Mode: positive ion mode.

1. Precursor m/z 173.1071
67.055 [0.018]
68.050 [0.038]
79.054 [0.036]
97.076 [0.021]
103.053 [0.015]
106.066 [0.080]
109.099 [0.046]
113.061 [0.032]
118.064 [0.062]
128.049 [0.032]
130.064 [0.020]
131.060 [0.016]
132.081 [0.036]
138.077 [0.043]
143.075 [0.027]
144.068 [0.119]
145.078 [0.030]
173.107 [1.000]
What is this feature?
Composition C11H13N2+; not identified further. (p = 0.96). Observed at 1417 s.
Fragment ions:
173.107 = C11H13N2+ precursor
144.068 = C9H8N2+•
132.081 = C9H10N+ (C2H3N lost)
131.060 = C8H7N2+ (C3H6 lost)
128.049 = C9H6N+ (C2H7N lost)
106.066 = C7H8N+ (C4H5N lost)
103.053 = C8H7+ (C3H6N2 lost)
97.076 = C5H9N2+ (C6H4 lost)
79.054 = C6H7+ (C5H6N2 lost)
68.050 = C4H6N+
67.055 = C5H7+

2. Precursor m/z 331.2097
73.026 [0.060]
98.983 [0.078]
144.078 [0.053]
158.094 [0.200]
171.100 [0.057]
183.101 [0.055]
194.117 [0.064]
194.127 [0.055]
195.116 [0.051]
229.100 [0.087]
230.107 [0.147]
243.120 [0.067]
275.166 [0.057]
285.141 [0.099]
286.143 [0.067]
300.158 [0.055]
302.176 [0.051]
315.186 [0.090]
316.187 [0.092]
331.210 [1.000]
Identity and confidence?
Unknown. Observed at 1412 s.

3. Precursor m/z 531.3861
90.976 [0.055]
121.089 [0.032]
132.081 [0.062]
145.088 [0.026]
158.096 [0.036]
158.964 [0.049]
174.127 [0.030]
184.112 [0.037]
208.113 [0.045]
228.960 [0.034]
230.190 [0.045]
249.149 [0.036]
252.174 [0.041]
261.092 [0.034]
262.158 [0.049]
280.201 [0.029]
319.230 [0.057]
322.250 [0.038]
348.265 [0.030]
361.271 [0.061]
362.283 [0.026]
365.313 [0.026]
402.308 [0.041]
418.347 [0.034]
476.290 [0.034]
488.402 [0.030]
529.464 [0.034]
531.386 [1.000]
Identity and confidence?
No confident match or formula. Observed at 1435 s.

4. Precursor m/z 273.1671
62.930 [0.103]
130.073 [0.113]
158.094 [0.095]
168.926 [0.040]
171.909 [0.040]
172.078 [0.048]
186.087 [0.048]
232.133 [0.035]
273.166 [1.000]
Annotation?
No confident match or formula. Observed at 1401 s.

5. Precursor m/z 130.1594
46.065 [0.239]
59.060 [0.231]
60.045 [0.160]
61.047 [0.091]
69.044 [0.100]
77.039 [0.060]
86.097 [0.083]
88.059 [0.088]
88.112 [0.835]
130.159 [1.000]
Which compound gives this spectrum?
Composition C8H20N+; not identified further. Likely class: Organonitrogen compounds. (p = 0.99). Observed at 1412 s.
Fragment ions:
130.159 = C8H20N+ precursor
88.112 = C5H14N+ (C3H6 lost)
86.097 = C5H12N+ (C3H8 lost)
46.065 = C2H8N+ (C6H12 lost)

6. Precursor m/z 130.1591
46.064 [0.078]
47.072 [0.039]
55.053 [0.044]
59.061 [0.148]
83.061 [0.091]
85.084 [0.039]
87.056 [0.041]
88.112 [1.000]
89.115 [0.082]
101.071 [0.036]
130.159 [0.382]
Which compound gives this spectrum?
Composition C8H20N+; not identified further. Likely class: Organonitrogen compounds. (p = 1.00). Observed at 1425 s.
Fragment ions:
130.159 = C8H20N+ precursor
88.112 = C5H14N+ (C3H6 lost)
55.053 = C4H7+ (C4H13N lost)
46.064 = C2H8N+ (C6H12 lost)

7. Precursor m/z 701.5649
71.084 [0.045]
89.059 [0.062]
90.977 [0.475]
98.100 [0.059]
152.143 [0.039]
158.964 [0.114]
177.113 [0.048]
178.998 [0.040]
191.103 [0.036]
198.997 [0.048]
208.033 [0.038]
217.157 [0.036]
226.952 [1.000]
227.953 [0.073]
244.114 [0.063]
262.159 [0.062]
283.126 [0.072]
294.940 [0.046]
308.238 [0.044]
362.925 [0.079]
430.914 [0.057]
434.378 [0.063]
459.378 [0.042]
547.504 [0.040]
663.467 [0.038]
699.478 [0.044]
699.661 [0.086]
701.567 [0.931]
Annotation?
No confident match or formula. Observed at 1429 s.

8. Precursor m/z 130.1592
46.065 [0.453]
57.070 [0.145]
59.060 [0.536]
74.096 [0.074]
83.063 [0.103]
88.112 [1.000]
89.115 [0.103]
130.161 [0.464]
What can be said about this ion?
Composition C8H20N+; not identified further. Likely class: Organonitrogen compounds. (p = 0.99). Observed at 1426 s.
Fragment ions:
88.112 = C5H14N+ (C3H6 lost)
74.096 = C4H12N+ (C4H8 lost)
57.070 = C4H9+ (C4H11N lost)
46.065 = C2H8N+ (C6H12 lost)

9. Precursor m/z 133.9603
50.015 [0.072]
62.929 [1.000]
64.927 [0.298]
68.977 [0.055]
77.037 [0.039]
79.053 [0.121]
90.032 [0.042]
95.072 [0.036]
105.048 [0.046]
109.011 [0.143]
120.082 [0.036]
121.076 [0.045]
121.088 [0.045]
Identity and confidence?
No confident match or formula. Observed at 1429 s.

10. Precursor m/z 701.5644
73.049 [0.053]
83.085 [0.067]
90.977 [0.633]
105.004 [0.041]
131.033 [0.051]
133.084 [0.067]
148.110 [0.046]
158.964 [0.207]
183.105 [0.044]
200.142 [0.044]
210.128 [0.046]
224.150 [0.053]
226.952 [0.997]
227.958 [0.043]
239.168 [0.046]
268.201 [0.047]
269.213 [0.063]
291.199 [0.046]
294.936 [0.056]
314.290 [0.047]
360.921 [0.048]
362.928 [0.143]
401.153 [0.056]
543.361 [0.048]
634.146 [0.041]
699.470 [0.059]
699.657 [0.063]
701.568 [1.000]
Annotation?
Unassigned. Observed at 1428 s.

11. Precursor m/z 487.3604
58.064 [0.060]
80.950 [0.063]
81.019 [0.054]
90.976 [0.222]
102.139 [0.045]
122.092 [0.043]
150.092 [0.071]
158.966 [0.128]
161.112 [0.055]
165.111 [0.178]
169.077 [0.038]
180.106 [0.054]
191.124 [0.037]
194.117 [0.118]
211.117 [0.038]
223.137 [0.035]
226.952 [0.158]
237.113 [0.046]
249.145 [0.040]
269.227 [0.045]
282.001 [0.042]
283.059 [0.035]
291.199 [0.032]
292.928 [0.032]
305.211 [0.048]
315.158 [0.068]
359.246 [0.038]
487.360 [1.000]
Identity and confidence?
Unknown. Observed at 1400 s.

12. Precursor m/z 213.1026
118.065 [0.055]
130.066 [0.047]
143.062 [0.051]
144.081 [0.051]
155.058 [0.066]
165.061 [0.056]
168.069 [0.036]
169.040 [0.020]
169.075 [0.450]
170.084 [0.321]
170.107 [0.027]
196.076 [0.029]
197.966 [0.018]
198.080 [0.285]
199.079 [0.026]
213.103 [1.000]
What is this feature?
Level 2: Harmine | C13H12N2O | [M+H]+ | COc1ccc2c(c1)[nH]c1c(C)nccc12. Compound class: Alkaloids and derivatives > Harmala alkaloids. Observed at 1403 s.
Fragment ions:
213.103 = C13H13N2O+ precursor
198.080 = C12H10N2O+•
170.084 = C11H10N2+•
144.081 = C10H10N+ (C3H3NO lost)
118.065 = C8H8N+ (C5H5NO lost)

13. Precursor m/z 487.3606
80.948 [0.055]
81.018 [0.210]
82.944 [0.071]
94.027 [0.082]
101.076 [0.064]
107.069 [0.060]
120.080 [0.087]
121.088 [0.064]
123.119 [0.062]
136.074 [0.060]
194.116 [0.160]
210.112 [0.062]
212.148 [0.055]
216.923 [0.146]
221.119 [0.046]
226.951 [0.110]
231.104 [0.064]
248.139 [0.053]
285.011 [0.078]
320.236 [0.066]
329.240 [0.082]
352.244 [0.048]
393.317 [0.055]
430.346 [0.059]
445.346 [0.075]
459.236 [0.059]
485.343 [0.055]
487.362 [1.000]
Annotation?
No annotation. Observed at 1401 s.

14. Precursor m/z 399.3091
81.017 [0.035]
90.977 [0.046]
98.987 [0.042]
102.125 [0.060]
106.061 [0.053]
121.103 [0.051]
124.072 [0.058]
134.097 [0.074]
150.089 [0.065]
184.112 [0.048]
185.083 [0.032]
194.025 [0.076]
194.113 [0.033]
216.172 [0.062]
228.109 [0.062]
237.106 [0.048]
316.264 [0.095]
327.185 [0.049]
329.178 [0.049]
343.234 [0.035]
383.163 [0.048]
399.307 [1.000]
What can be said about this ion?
Unknown. Observed at 1437 s.

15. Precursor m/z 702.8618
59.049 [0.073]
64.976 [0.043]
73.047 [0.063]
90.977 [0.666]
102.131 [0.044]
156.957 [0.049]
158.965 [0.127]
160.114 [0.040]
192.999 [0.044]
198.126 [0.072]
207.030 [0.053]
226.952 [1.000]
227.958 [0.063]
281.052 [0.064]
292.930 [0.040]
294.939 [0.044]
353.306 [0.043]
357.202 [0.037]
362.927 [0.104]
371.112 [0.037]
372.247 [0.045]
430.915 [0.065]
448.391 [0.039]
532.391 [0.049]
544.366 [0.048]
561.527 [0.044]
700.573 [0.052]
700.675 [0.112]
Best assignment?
Not annotated. Observed at 1422 s.

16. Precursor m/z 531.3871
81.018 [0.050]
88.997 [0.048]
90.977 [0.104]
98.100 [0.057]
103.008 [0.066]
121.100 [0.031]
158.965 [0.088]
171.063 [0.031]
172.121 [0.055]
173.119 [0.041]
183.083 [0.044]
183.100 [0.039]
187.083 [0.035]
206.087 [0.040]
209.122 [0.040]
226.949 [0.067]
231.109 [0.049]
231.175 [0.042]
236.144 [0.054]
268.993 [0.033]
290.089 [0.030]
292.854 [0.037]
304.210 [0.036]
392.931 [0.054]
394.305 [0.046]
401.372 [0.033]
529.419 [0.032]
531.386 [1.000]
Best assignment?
No annotation. Observed at 1406 s.

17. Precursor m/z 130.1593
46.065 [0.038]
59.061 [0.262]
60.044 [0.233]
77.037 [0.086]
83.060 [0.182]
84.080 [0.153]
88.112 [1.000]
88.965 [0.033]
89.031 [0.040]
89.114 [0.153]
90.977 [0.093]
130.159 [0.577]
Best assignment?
Composition C8H20N+; not identified further. Likely class: Organonitrogen compounds. (p = 0.99). Observed at 1412 s.
Fragment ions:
130.159 = C8H20N+ precursor
88.112 = C5H14N+ (C3H6 lost)

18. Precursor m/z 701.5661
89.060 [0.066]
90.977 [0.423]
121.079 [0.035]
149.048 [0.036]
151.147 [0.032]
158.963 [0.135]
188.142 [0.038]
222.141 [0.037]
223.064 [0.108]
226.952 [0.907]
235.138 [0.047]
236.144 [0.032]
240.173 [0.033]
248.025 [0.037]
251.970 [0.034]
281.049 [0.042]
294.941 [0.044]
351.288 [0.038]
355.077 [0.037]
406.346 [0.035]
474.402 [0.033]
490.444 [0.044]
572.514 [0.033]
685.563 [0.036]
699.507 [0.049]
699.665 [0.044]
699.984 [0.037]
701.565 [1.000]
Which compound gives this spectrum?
Unknown. Observed at 1430 s.

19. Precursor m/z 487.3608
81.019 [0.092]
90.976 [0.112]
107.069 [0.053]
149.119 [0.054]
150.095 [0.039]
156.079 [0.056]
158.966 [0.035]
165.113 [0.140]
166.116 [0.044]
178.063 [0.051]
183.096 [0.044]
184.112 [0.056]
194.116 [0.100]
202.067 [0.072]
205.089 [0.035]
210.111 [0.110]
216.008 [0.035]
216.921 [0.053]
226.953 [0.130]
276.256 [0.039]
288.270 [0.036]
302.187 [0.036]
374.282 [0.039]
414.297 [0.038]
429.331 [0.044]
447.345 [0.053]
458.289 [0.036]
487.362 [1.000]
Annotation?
No annotation. Observed at 1407 s.

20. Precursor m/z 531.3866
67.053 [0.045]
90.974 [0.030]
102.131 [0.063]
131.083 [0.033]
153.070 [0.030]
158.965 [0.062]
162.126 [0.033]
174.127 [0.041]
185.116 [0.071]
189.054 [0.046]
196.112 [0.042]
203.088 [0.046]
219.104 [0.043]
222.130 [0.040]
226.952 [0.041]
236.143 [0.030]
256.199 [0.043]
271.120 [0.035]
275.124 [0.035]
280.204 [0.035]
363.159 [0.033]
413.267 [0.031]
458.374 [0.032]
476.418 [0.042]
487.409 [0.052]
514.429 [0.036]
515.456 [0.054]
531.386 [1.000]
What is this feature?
Unknown. Observed at 1405 s.

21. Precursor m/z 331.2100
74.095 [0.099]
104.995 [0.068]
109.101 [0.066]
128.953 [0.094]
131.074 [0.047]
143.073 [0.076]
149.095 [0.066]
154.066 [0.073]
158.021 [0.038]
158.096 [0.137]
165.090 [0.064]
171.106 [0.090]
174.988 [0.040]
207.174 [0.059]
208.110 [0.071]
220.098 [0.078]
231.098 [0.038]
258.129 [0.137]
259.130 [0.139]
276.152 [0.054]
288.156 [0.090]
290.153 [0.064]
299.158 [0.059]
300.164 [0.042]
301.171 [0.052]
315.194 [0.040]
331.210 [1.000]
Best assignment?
No annotation. Observed at 1406 s.

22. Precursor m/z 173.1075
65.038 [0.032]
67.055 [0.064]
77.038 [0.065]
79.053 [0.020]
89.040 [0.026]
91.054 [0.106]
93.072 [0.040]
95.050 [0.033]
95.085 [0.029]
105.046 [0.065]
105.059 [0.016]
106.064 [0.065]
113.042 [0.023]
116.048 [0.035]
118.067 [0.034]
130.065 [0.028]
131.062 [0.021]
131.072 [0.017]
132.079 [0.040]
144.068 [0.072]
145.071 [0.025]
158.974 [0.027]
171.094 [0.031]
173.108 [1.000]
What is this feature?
Composition C11H13N2+; not identified further. (p = 0.97). Observed at 1416 s.
Fragment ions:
173.108 = C11H13N2+ precursor
144.068 = C9H8N2+•
131.072 = C9H9N+•
131.062 = C8H7N2+ (C3H6 lost)
130.065 = C9H8N+ (C2H5N lost)
105.046 = C6H5N2+ (C5H8 lost)
95.085 = C7H11+ (C4H2N2 lost)
91.054 = C7H7+ (C4H6N2 lost)
77.038 = C6H5+ (C5H8N2 lost)
67.055 = C5H7+
65.038 = C5H5+

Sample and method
Organism or sample type: Pseudomonas aeruginosa
Acquired on: timsTOF Pro
Sample metadata: time: grown to OD600 about 2; method: reversed-phase C18 LC-MS, ESI positive, timsTOF Pro; medium: LB medium; strain: isolate CH4528; extract: methanol; material: bacterial cell pellet
Dataset: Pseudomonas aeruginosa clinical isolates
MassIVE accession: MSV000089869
